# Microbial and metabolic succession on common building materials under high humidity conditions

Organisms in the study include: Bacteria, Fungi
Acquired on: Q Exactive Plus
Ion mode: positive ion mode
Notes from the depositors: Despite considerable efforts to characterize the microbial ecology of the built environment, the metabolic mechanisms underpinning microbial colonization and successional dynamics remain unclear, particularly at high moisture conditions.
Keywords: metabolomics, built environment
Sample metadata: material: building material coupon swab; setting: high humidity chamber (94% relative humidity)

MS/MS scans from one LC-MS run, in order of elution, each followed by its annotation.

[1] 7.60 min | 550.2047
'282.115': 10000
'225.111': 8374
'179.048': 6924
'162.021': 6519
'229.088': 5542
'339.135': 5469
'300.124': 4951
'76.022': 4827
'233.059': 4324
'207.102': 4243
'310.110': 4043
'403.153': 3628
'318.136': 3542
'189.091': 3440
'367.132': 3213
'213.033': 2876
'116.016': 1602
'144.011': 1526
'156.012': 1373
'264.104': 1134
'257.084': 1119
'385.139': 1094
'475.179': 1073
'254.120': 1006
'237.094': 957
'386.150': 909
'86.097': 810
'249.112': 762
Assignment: Likely formula C22H35N3O11S ([M+H]+, ion C22H36N3O11S+). Likely class: Carboxylic acids and derivatives. Confidence 0.93.
Peaks: 76.022 C2H6NS+; 86.097 C5H12N+; 116.016 C4H6NOS+; 144.011 C5H6NO2S+; 156.012 C6H6NO2S+; 162.021 C5H8NO3S+; 179.048 C5H11N2O3S+; 189.091 C12H13O2+; 207.102 C12H15O3+; 225.111 C10H15N3O3+•; 237.094 C13H17O2S+; 249.112 C14H17O4+; 254.120 C13H20NO2S+; 257.084 C12H17O4S+; 264.104 C14H18NO2S+; 282.115 C14H20NO3S+; 300.124 C17H18NO4+; 310.110 C15H20NO4S+; 318.136 C14H24NO5S+; 339.135 C19H19N2O4+; 367.132 C17H23N2O5S+; 385.139 C20H21N2O6+; 403.153 C17H27N2O7S+; 475.179 C19H29N3O11+•

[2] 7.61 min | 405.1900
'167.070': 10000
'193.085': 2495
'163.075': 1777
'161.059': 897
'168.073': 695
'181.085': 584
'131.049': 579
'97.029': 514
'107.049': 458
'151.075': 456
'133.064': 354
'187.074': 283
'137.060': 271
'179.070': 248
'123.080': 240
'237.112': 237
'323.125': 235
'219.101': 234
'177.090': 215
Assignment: Ion formula C22H29O7+; adduct and structure open. Confidence 1.00.
Peaks: 97.029 C5H5O2+; 107.049 C7H7O+; 131.049 C9H7O+; 151.075 C9H11O2+; 161.059 C10H9O2+; 163.075 C10H11O2+; 167.070 C9H11O3+; 181.085 C10H13O3+; 193.085 C11H13O3+

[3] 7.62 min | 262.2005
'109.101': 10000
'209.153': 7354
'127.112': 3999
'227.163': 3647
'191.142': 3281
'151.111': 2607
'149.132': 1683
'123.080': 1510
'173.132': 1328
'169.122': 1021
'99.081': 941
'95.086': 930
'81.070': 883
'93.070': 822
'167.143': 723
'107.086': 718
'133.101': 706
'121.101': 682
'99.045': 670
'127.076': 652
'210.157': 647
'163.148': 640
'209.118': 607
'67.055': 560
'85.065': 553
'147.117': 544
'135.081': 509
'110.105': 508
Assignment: Likely formula C13H24O4 ([M+NH4]+, ion C13H28NO4+). Confidence 0.98.
Peaks: 67.055 C5H7+; 81.070 C6H9+; 85.065 C5H9O+; 93.070 C7H9+; 95.086 C7H11+; 99.045 C5H7O2+; 99.081 C6H11O+; 107.086 C8H11+; 109.101 C8H13+; 121.101 C9H13+; 123.080 C8H11O+; 127.076 C7H11O2+; 127.112 C8H15O+; 133.101 C10H13+; 135.081 C9H11O+; 147.117 C11H15+; 149.132 C11H17+; 151.111 C10H15O+; 163.148 C12H19+ loss of CH9NO4; 167.143 C11H19O+ loss of C2H9NO3; 169.122 C10H17O2+ loss of C3H11NO2; 173.132 C13H17+ loss of H11NO4; 191.142 C13H19O+ loss of H9NO3; 209.153 C13H21O2+ loss of 2 H2O + NH3; 227.163 C13H23O3+ loss of H2O + NH3
Structure candidates for C13H24O4 [M+NH4]+, most likely first: CC(=O)CCC(O)C1(C)CCC(C(C)(C)O)O1: 0.11; none of these: 0.89

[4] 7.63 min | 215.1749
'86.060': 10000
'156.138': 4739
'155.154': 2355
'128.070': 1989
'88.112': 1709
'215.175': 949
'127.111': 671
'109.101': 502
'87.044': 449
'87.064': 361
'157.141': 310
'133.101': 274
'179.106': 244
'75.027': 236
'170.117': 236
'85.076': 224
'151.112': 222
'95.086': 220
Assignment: Ion formula C11H23N2O2+; adduct and structure open. Likely class: Carboxylic acids and derivatives. Confidence 0.99.
Peaks: 86.060 C4H8NO+; 87.044 C4H7O2+; 88.112 C5H14N+; 109.101 C8H13+; 127.111 C8H15O+ loss of C3H8N2O; 128.070 C6H10NO2+ loss of C5H13N; 155.154 C9H19N2+ loss of C2H4O2; 156.138 C9H18NO+ loss of C2H5NO; 215.175 precursor

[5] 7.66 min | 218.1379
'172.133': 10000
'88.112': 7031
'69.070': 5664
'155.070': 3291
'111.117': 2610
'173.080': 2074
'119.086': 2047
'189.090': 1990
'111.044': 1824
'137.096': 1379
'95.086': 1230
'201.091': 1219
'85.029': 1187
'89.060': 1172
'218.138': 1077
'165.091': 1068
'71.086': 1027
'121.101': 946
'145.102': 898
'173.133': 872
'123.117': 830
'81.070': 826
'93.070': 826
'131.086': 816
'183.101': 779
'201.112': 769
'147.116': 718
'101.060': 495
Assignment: Ion formula C10H20NO4+; adduct and structure open. Confidence 1.00.
Peaks: 69.070 C5H9+; 71.086 C5H11+; 81.070 C6H9+; 85.029 C4H5O2+; 89.060 C4H9O2+; 93.070 C7H9+; 95.086 C7H11+; 101.060 C5H9O2+; 111.044 C6H7O2+; 111.117 C8H15+; 119.086 C9H11+ loss of CH9NO4; 121.101 C9H13+ loss of CH7NO4; 123.117 C9H15+ loss of CH5NO4; 137.096 C9H13O+ loss of CH7NO3; 155.070 C8H11O3+ loss of C2H9NO; 165.091 C10H13O2+ loss of 2 H2O + NH3; 172.133 C9H18NO2+ loss of CH2O2; 173.080 C8H13O4+ loss of C2H7N; 183.101 C10H15O3+ loss of H2O + NH3; 201.112 C10H17O4+ loss of NH3; 218.138 precursor

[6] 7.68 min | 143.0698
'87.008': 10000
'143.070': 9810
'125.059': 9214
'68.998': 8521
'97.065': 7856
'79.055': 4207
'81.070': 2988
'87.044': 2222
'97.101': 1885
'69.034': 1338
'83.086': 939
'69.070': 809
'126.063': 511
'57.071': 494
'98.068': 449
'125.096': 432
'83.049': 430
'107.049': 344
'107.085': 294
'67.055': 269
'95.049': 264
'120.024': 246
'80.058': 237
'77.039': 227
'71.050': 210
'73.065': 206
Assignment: Ion formula C7H11O3+; adduct and structure open. Confidence 1.00.
Peaks: 57.071 C4H9+ loss of C3H2O3; 68.998 C3HO2+ loss of C4H10O; 69.034 C4H5O+ loss of C3H6O2; 69.070 C5H9+ loss of C2H2O3; 79.055 C6H7+ loss of CH2O2 + H2O; 81.070 C6H9+ loss of CH2O3; 83.049 C5H7O+ loss of C2H4O2; 87.008 C3H3O3+ loss of C4H8; 87.044 C4H7O2+ loss of C3H4O; 97.065 C6H9O+ loss of CH2O2; 125.059 C7H9O2+ loss of H2O; 143.070 precursor

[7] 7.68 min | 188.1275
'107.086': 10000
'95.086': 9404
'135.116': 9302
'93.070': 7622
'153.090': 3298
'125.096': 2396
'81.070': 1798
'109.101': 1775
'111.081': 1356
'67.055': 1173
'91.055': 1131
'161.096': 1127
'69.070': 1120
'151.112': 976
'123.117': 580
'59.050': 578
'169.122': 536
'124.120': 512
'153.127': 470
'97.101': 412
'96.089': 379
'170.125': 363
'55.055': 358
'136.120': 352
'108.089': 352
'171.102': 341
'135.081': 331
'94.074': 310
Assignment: Likely formula C9H14O3 ([M+NH4]+, ion C9H18NO3+). Confidence 0.99.
Peaks: 59.050 C3H7O+; 67.055 C5H7+; 69.070 C5H9+; 81.070 C6H9+; 91.055 C7H7+ loss of C2H11NO3; 93.070 C7H9+ loss of C2H9NO3; 95.086 C7H11+ loss of C2H7NO3; 97.101 C7H13+ loss of C2H5NO3; 107.086 C8H11+ loss of CH7NO3; 109.101 C8H13+ loss of CH5NO3; 111.081 C7H11O+ loss of C2H7NO2; 125.096 C8H13O+ loss of CH5NO2; 153.090 C9H13O2+ loss of H2O + NH3

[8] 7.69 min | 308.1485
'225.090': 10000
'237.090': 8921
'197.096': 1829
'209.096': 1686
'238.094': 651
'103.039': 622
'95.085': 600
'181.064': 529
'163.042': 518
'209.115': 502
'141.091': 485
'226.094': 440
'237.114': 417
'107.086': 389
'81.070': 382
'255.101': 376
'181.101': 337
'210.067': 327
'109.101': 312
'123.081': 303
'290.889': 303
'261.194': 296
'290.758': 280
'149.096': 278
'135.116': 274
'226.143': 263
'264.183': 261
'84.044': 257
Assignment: Likely formula C16H18O5 ([M+NH4]+, ion C16H22NO5+). Confidence 0.97.
Peaks: 95.085 C7H11+; 103.039 C4H7O3+; 141.091 C8H13O2+; 181.064 C13H9O+; 197.096 C14H13O+; 209.096 C15H13O+ loss of CH9NO4; 225.090 C15H13O2+ loss of CH9NO3; 237.090 C16H13O2+ loss of H9NO3
